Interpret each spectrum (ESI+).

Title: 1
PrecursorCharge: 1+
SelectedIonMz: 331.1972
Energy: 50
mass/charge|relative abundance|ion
55.054|6|C4H7+
72.081|100|C4H10N+
129.102|24|C6H13N2O+
175.107|7|C7H15N2O3+
Call: C14H27N4O5+; most likely C14H26N4O5 as [M+H]+. No structure assigned. (p = 1.00). Eluted at 6.6 min.

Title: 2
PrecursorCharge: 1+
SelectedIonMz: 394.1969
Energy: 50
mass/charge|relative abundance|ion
55.054|7|C4H7+
72.081|100|C4H10N+
84.044|32|C4H6NO+
86.096|13|C5H12N+
102.055|19|C4H8NO2+
120.081|68|C8H10N+
138.091|14|C8H12NO+
156.102|9|C8H14NO2+
166.086|22|C9H12NO2+
183.112|26|C9H15N2O2+
201.123|31|C9H17N2O3+
235.108|4|
281.113|6|
Call: [M+H]+ of C19H27N3O6. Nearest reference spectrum Glu-Val-Phe, CC(C)C(NC(=O)C(N)CCC(=O)O)C(=O)NC(Cc1ccccc1)C(=O)O; the fit is partial, so an isomer is as likely. (Organic Polymers / Polypeptides). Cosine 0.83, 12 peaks. Eluted at 6.6 min.

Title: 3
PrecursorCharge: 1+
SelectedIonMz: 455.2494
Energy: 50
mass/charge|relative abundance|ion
70.065|100|C4H8N+
183.150|4|C10H19N2O+
199.108|6|C9H15N2O3+
229.154|13|C11H21N2O3+
245.113|7|C10H17N2O5+
Call: C21H35N4O7+; most likely C21H34N4O7 as [M+H]+. No structure assigned. (p = 0.99). Eluted at 6.6 min.

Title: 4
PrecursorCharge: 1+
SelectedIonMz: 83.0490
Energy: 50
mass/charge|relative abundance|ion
42.034|6|
53.038|4|C4H5+ (loss of CH2O)
55.054|100|C4H7+ (loss of CO)
83.049|60|C5H7O+ (precursor)
Call: Composition C5H7O+; not identified further. (p = 1.00). Eluted at 6.6 min.

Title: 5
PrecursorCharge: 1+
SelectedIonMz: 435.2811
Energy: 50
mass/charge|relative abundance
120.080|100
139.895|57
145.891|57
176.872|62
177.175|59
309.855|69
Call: No annotation. Eluted at 6.6 min.

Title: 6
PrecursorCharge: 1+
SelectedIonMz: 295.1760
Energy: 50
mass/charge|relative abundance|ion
56.049|14|C3H6N+
69.070|51|C5H9+
70.065|9|C4H8N+
83.060|8|C4H7N2+
86.096|11|C5H12N+
95.060|90|C5H7N2+
110.071|93|C5H8N3+
112.112|100|C7H14N+
136.087|24|C7H10N3+
138.102|92|C7H12N3+
156.077|24|C6H10N3O2+
158.118|5|C8H16NO2+
182.092|25|C8H12N3O2+
234.124|18|C12H16N3O2+ (loss of C2H7NO)
249.171|16|C13H21N4O+ (loss of CH2O2)
295.177|10|C14H23N4O3+ (precursor)
Call: C14H23N4O3+; most likely C14H22N4O3 as [M+H]+. No structure assigned. Likely class: Carboxylic acids and derivatives. (p = 0.80). Eluted at 6.7 min.

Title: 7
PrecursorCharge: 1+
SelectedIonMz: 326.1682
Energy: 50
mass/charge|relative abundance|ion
67.971|9|
70.065|28|C4H8N+
72.081|12|C4H10N+
84.035|8|
96.042|27|C3H7NNaO+
112.037|40|C3H7NNaO2+
128.071|14|C6H10NO2+
142.048|17|C4H9NNaO3+
165.099|15|C7H14N2NaO+
167.120|9|
195.112|29|C10H15N2O2+
209.126|21|C9H18N2NaO2+
211.105|50|C8H16N2NaO3+
225.120|16|C9H18N2NaO3+
255.132|53|C10H20N2NaO4+ (loss of C3H5NO)
282.142|97|C11H21N3NaO4+ (loss of C2H4O)
326.169|100|C13H25N3NaO5+ (precursor)
Call: C13H25N3NaO5+; most likely C13H25N3O5 as [M+Na]+. No structure assigned. (p = 0.98). Eluted at 6.7 min.
Candidates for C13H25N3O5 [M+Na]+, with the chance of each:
- Thr-Ile-Ala, CCC(C)C(NC(=O)C(N)C(C)O)C(=O)NC(C)C(=O)O: 6%
- Thr-Leu-Ala, CC(C)CC(NC(=O)C(N)C(C)O)C(=O)NC(C)C(=O)O: 5%
- not listed: 89%

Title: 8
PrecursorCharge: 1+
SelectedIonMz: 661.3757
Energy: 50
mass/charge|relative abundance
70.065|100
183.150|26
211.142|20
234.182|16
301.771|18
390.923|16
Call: Unassigned. Eluted at 6.7 min.

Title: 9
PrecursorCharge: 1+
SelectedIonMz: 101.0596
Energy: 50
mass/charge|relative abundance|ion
43.018|5|C2H3O+ (loss of C3H6O)
55.054|100|C4H7+ (loss of CH2O2)
59.049|26|C3H7O+ (loss of C2H2O)
83.049|12|C5H7O+ (loss of H2O)
101.060|28|C5H9O2+ (precursor)
Call: Composition C5H9O2+; not identified further. (p = 1.00). Eluted at 6.7 min.

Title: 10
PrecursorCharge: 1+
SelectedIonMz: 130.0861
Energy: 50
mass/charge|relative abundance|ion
70.065|77|C4H8N+ (loss of C2H4O2)
84.044|5|C4H6NO+ (loss of C2H6O)
84.081|100|C5H10N+ (loss of CH2O2)
130.086|43|C6H12NO2+ (precursor)
Call: C6H12NO2+; most likely C6H11NO2 as [M+H]+. No structure assigned. Likely class: Carboxylic acids and derivatives. (p = 0.97). Eluted at 6.7 min.
Candidates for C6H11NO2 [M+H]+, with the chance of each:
- Pipecolic acid, O=C(O)C1CCCCN1: 35%
- N-Methyl-L-proline, CN1CCCC1C(=O)O: 4%
- not listed: 61%

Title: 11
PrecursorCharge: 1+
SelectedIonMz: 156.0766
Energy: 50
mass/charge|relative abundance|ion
43.029|7|
60.056|6|
68.050|6|C4H6N+ (loss of C2H4N2O2)
110.071|100|C5H8N3+ (loss of CH2O2)
156.076|13|C6H10N3O2+ (precursor)
Call: Composition C6H10N3O2+; not identified further. (p = 1.00). Eluted at 6.7 min.

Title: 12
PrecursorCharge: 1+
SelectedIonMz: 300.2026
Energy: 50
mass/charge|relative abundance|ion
70.065|53|C4H8N+
71.049|4|C4H7O+
72.081|10|C4H10N+
96.081|100|C6H10N+
98.096|41|C6H12N+
139.123|4|C8H15N2+
141.102|12|C7H13N2O+
144.102|5|C7H14NO2+
157.145|7|C7H17N4+
183.124|4|C8H15N4O+
195.149|5|C11H19N2O+
213.123|5|C10H17N2O3+ (loss of C3H9N3)
241.154|36|C12H21N2O3+ (loss of CH5N3)
283.176|7|C13H23N4O3+ (loss of NH3)
300.203|26|C13H26N5O3+ (precursor)
Call: C13H26N5O3+; most likely C13H25N5O3 as [M+H]+. No structure assigned. (p = 0.80). Eluted at 6.7 min.

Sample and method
Mass spectrometer: Thermo Orbitrap Exploris 240
Run type: pooled QC
Sample: material: Bacterial cells
Study: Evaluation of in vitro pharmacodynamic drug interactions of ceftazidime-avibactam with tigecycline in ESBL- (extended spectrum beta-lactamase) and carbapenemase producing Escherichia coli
